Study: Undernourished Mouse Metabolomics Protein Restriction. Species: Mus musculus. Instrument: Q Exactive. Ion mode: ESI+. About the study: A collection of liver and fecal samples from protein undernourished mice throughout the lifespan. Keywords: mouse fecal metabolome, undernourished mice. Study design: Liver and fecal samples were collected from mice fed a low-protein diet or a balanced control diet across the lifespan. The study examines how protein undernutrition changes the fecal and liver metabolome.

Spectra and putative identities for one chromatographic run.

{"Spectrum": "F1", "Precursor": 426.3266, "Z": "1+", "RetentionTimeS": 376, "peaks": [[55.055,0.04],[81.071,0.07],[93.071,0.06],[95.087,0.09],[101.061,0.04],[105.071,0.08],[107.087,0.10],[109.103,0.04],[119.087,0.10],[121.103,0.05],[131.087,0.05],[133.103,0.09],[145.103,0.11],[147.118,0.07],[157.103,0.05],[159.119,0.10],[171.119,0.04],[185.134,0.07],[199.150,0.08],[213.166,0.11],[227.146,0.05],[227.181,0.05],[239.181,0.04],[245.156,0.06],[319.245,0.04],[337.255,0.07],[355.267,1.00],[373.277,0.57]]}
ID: cholic acid, CC(CCC(=O)O)C1CCC2C3C(O)CC4CC(O)CCC4(C)C3CC(O)C12C or a close isomer (C24H40O5, [M+NH4]+). Likely class: Steroids and steroid derivatives. (p = 0.97).
Peak formulas, by exact mass: 55.055 C4H7+; 81.071 C6H9+; 93.071 C7H9+; 95.087 C7H11+; 101.061 C5H9O2+; 105.071 C8H9+; 107.087 C8H11+; 109.103 C8H13+; 119.087 C9H11+; 121.103 C9H13+; 131.087 C10H11+; 133.103 C10H13+; 147.118 C11H15+; 185.134 C14H17+; 227.181 C17H23+; 319.245 C17H35O5+; 337.255 C24H33O+ (H11NO4 lost); 355.267 C24H35O2+ (H9NO3 lost); 373.277 C24H37O3+ (2 H2O + NH3 lost)
Candidates for C24H40O5 [M+NH4]+, with the chance of each: cholic acid, CC(CCC(=O)O)C1CCC2C3C(O)CC4CC(O)CCC4(C)C3CC(O)C12C: 44%; Muricholic acid, CC(CCC(=O)O)C1CCC2C3C(O)C(O)C4CC(O)CCC4(C)C3CCC12C: 10%; CC(CCC(=O)O)C1C(O)CC2C3C(O)CC4CCCCC4(C)C3CC(O)C21C: 7%; CC(CCC(=O)O)C1CC(O)C2C3CCC4CC(O)CCC4(C)C3C(O)CC12C: 5%; 1,3,12-Trihydroxycholan-24-oic acid, CC(CCC(=O)O)C1CCC2C3CCC4CC(O)CC(O)C4(C)C3CC(O)C12C: 4%; not listed: 30%

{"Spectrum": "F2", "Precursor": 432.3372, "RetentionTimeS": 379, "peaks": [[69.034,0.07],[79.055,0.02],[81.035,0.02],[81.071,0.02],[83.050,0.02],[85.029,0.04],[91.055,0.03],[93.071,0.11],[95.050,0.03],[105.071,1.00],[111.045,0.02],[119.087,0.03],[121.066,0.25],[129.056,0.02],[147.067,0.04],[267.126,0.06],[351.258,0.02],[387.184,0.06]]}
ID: Unknown.

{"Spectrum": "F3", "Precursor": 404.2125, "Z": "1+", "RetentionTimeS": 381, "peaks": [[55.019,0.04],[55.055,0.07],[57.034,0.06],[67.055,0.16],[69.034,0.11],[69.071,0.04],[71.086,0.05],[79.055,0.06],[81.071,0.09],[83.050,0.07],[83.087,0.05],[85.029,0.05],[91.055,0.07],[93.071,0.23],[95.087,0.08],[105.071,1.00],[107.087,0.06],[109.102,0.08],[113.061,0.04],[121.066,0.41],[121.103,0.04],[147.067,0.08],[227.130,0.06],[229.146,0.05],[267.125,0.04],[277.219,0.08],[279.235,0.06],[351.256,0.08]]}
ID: C22H30NO6+; most likely C22H26O6 as [M+NH4]+. No structure assigned. (p = 0.97).
Peak formulas, by exact mass: 55.055 C4H7+; 57.034 C3H5O+; 67.055 C5H7+; 69.034 C4H5O+; 71.086 C5H11+; 79.055 C6H7+; 81.071 C6H9+; 83.050 C5H7O+; 83.087 C6H11+; 85.029 C4H5O2+; 91.055 C7H7+; 93.071 C7H9+; 95.087 C7H11+; 105.071 C8H9+; 107.087 C8H11+; 109.102 C8H13+; 113.061 C6H9O2+; 121.066 C8H9O+
Candidates for C22H26O6 [M+NH4]+, with the chance of each: Cc1ccc(C2OC3COC(c4ccc(C)cc4)OC3C(C(O)CO)O2)cc1: 19%; Cc1ccc(C2OCC(C(O)C(O)C3COC(c4ccc(C)cc4)O3)O2)cc1: 10%; Cc1ccc(C2OCC(C3OC(c4ccc(C)cc4)OC3C(O)CO)O2)cc1: 6%; Cc1cccc(C2OC3COC(c4cccc(C)c4)OC3C(C(O)CO)O2)c1: 5%; Cc1ccccc1C1OC2COC(c3ccccc3C)OC2C(C(O)CO)O1: 4%; not listed: 56%

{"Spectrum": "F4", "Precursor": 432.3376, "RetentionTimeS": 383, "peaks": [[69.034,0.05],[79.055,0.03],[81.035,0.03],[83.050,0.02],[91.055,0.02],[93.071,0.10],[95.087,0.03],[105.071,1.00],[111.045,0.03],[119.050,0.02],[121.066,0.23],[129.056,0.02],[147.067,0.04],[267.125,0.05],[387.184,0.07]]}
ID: No confident match or formula.

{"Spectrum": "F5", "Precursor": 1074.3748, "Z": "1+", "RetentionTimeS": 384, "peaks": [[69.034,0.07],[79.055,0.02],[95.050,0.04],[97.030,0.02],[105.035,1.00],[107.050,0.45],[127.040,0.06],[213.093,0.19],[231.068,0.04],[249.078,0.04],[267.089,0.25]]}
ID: Unknown.

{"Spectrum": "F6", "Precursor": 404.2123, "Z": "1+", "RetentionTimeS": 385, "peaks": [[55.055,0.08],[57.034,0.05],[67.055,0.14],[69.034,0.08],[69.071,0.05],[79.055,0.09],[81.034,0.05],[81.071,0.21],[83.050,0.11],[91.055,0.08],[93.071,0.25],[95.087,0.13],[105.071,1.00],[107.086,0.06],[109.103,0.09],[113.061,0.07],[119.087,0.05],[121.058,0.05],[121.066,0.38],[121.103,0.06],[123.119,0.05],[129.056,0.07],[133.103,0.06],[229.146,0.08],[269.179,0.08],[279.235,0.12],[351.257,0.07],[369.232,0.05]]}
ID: C22H30NO6+; most likely C22H26O6 as [M+NH4]+. No structure assigned. (p = 0.96).
Peak formulas, by exact mass: 55.055 C4H7+; 57.034 C3H5O+; 67.055 C5H7+; 69.034 C4H5O+; 69.071 C5H9+; 79.055 C6H7+; 81.034 C5H5O+; 81.071 C6H9+; 83.050 C5H7O+; 91.055 C7H7+; 93.071 C7H9+; 95.087 C7H11+; 105.071 C8H9+; 107.086 C8H11+; 109.103 C8H13+; 113.061 C6H9O2+; 119.087 C9H11+; 121.066 C8H9O+; 121.103 C9H13+; 129.056 C6H9O3+
Candidates for C22H26O6 [M+NH4]+, with the chance of each: Cc1ccc(C2OC3COC(c4ccc(C)cc4)OC3C(C(O)CO)O2)cc1: 19%; Cc1ccc(C2OCC(C(O)C(O)C3COC(c4ccc(C)cc4)O3)O2)cc1: 10%; Cc1ccc(C2OCC(C3OC(c4ccc(C)cc4)OC3C(O)CO)O2)cc1: 6%; Cc1cccc(C2OC3COC(c4cccc(C)c4)OC3C(C(O)CO)O2)c1: 5%; Cc1ccccc1C1OC2COC(c3ccccc3C)OC2C(C(O)CO)O1: 4%; not listed: 56%

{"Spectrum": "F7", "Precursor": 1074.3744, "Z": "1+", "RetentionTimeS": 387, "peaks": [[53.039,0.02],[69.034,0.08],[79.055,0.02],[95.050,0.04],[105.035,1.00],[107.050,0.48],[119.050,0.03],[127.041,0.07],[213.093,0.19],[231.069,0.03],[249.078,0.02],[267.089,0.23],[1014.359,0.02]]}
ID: Unassigned.

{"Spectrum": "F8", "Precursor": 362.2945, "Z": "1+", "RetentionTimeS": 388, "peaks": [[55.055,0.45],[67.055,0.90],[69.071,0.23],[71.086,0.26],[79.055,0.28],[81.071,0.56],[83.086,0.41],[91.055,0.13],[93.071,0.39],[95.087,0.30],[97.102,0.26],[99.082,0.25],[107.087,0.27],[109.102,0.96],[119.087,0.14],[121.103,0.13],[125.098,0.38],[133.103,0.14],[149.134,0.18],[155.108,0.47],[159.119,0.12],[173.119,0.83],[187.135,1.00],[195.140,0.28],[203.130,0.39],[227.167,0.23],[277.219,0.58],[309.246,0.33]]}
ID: Composition C19H40NO5+; not identified further. (p = 1.00).
Peak formulas, by exact mass: 55.055 C4H7+; 67.055 C5H7+; 69.071 C5H9+; 71.086 C5H11+; 79.055 C6H7+; 81.071 C6H9+; 83.086 C6H11+; 91.055 C7H7+; 93.071 C7H9+; 95.087 C7H11+; 97.102 C7H13+; 99.082 C6H11O+; 107.087 C8H11+; 109.102 C8H13+; 119.087 C9H11+; 121.103 C9H13+; 125.098 C8H13O+; 133.103 C10H13+; 195.140 C12H19O2+; 203.130 C10H19O4+; 277.219 C18H29O2+ (CH11NO3 lost)

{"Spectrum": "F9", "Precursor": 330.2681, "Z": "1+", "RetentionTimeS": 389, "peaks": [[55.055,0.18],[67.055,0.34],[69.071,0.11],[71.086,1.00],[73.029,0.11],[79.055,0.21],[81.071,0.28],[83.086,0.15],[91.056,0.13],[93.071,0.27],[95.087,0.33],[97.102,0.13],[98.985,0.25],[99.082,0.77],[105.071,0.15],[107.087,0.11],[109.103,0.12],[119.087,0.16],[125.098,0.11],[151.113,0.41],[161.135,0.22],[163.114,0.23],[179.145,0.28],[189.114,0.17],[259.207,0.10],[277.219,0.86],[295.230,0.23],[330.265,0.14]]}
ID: C18H36NO4+; most likely C18H32O4 as [M+NH4]+. No structure assigned. (p = 0.98).
Peak formulas, by exact mass: 55.055 C4H7+; 67.055 C5H7+; 69.071 C5H9+; 71.086 C5H11+; 73.029 C3H5O2+; 79.055 C6H7+; 81.071 C6H9+; 83.086 C6H11+; 91.056 C7H7+; 93.071 C7H9+; 95.087 C7H11+; 97.102 C7H13+; 99.082 C6H11O+; 105.071 C8H9+; 107.087 C8H11+; 109.103 C8H13+; 119.087 C9H11+; 125.098 C8H13O+; 179.145 C12H19O+; 259.207 C18H27O+ (H9NO3 lost); 330.265 C18H36NO4+ (precursor)

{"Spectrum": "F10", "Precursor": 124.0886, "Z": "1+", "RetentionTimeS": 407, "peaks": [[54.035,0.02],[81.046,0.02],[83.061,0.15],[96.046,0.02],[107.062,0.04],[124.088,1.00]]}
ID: Composition C6H10N3+; not identified further. (p = 0.91).
Peak formulas, by exact mass: 54.035 C3H4N+ (C3H6N2 lost); 81.046 C4H5N2+ (C2H5N lost); 83.061 C4H7N2+ (C2H3N lost); 107.062 C6H7N2+ (NH3 lost); 124.088 C6H10N3+ (precursor)

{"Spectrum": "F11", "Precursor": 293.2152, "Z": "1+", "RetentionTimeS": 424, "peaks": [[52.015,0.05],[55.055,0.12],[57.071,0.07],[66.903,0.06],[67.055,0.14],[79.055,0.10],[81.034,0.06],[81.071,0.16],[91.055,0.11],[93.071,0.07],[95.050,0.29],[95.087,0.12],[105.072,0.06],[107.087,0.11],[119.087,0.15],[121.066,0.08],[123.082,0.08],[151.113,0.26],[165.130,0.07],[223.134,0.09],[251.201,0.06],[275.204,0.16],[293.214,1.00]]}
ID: Composition C18H29O3+; not identified further. (p = 1.00).
Peak formulas, by exact mass: 55.055 C4H7+; 57.071 C4H9+; 67.055 C5H7+; 79.055 C6H7+; 81.034 C5H5O+; 81.071 C6H9+; 91.055 C7H7+; 93.071 C7H9+; 95.050 C6H7O+; 95.087 C7H11+; 105.072 C8H9+; 107.087 C8H11+; 119.087 C9H11+; 121.066 C8H9O+; 123.082 C8H11O+; 151.113 C10H15O+; 223.134 C13H19O3+ (C5H10 lost); 251.201 C16H27O2+ (C2H2O lost); 293.214 C18H29O3+ (precursor)

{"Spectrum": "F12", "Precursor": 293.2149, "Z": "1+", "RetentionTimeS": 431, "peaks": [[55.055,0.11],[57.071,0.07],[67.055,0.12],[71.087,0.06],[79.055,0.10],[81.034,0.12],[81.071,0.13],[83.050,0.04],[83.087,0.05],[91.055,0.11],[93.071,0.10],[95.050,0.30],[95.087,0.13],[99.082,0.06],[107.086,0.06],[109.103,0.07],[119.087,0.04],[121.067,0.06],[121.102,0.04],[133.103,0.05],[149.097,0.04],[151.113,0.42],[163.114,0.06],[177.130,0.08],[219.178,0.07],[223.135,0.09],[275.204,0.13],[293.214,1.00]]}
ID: Composition C18H29O3+; not identified further. (p = 1.00).
Peak formulas, by exact mass: 55.055 C4H7+; 57.071 C4H9+; 67.055 C5H7+; 71.087 C5H11+; 79.055 C6H7+; 81.034 C5H5O+; 81.071 C6H9+; 83.050 C5H7O+; 83.087 C6H11+; 91.055 C7H7+; 93.071 C7H9+; 95.050 C6H7O+; 95.087 C7H11+; 99.082 C6H11O+; 107.086 C8H11+; 109.103 C8H13+; 119.087 C9H11+; 121.102 C9H13+; 149.097 C10H13O+; 151.113 C10H15O+; 223.135 C13H19O3+ (C5H10 lost); 293.214 C18H29O3+ (precursor)

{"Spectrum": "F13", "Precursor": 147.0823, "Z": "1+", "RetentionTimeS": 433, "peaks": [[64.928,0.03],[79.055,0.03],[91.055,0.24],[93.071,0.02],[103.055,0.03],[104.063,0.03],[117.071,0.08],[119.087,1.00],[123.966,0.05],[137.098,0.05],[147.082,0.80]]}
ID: Not annotated.

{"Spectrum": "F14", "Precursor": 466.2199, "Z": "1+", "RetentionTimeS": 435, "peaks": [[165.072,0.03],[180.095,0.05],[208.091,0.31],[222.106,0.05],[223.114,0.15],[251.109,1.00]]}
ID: Unassigned.

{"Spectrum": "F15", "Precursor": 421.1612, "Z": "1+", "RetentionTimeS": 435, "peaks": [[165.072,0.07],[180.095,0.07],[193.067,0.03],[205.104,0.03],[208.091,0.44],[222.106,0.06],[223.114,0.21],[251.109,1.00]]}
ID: No confident match or formula.

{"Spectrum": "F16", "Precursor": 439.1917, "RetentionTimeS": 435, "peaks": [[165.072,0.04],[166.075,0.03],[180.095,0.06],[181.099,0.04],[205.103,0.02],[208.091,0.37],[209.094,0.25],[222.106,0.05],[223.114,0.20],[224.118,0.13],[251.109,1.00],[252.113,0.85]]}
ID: Unassigned.

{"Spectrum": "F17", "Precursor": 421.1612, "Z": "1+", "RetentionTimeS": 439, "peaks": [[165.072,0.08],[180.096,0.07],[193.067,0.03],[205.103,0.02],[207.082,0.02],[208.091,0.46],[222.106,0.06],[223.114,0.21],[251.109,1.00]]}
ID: Unassigned.

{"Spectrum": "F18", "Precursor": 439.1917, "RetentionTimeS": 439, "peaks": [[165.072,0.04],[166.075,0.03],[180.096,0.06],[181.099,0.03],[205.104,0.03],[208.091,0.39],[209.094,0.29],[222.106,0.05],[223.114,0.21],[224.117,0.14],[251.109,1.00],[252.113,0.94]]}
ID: No annotation.

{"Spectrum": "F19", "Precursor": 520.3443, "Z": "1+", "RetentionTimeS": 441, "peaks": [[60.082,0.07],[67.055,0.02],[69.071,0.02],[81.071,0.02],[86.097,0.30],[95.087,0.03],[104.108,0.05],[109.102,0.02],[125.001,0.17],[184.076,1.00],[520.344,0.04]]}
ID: C26H50NO7P, seen as [M+H]+: LPC 18:2.
Peak formulas, by exact mass: 86.097 C5H12N+; 104.108 C5H14NO+; 125.001 C2H6O4P+; 184.076 C12H10NO+; 520.344 C26H51NO7P+ (precursor)

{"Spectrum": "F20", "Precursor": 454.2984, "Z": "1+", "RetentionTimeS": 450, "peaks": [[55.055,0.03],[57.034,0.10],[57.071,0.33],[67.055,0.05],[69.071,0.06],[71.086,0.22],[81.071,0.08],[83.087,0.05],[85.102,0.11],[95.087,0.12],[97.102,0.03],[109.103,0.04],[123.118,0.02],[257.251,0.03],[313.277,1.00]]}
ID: Composition C21H45NO7P+; not identified further. Likely class: Glycerophospholipids. (p = 1.00).
Peak formulas, by exact mass: 57.034 C3H5O+; 57.071 C4H9+; 67.055 C5H7+; 69.071 C5H9+; 71.086 C5H11+; 81.071 C6H9+; 83.087 C6H11+; 85.102 C6H13+; 95.087 C7H11+; 109.103 C8H13+; 313.277 C19H37O3+

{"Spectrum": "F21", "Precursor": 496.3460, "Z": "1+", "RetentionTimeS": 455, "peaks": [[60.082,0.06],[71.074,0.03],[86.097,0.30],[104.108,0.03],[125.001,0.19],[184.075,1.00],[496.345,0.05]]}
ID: Composition C24H51NO7P+; not identified further. Likely class: Glycerophospholipids. (p = 1.00).
Peak formulas, by exact mass: 60.082 C3H10N+; 86.097 C5H12N+; 125.001 C2H6O4P+; 184.075 C12H10NO+; 496.345 C24H51NO7P+ (precursor)

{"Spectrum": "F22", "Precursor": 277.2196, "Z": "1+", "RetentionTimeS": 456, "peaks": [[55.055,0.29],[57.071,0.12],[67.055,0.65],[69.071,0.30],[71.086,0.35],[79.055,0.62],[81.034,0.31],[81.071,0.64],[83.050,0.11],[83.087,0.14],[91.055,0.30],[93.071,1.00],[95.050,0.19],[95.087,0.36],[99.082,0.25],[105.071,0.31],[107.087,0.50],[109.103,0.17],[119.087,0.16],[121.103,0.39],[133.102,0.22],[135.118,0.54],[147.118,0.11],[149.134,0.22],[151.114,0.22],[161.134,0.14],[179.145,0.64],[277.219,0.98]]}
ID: Composition C18H29O2+; not identified further. (p = 1.00).
Peak formulas, by exact mass: 55.055 C4H7+; 57.071 C4H9+; 67.055 C5H7+; 69.071 C5H9+; 71.086 C5H11+; 79.055 C6H7+; 81.034 C5H5O+; 81.071 C6H9+; 83.050 C5H7O+; 83.087 C6H11+; 91.055 C7H7+; 93.071 C7H9+; 95.050 C6H7O+; 95.087 C7H11+; 99.082 C6H11O+; 105.071 C8H9+; 107.087 C8H11+; 109.103 C8H13+; 119.087 C9H11+; 121.103 C9H13+; 133.102 C10H13+; 135.118 C10H15+; 147.118 C11H15+; 277.219 C18H29O2+ (precursor)
